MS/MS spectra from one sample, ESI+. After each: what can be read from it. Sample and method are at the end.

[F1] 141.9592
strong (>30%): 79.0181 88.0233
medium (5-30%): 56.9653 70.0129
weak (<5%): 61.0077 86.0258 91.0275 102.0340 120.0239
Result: Unknown. RT = 2.7 min

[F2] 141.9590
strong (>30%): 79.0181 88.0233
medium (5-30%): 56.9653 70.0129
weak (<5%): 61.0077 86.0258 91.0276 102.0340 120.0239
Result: Unassigned. RT = 2.3 min

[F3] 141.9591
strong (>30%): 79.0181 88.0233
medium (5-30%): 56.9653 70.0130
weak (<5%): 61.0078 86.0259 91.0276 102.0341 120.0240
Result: Unassigned. RT = 2.1 min

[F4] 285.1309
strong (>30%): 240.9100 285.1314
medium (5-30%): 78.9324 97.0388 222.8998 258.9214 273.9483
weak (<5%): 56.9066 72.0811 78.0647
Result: No confident match or formula. RT = 2.6 min

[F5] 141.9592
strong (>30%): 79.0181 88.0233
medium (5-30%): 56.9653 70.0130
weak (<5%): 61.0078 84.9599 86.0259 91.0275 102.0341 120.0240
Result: Unknown. RT = 1.9 min

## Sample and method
Species: Mus musculus
MS platform: Q Exactive
Study design: Mice were raised for 10 weeks under normal oxygen or intermittent hypoxia.
Material: pulmonary artery
Title: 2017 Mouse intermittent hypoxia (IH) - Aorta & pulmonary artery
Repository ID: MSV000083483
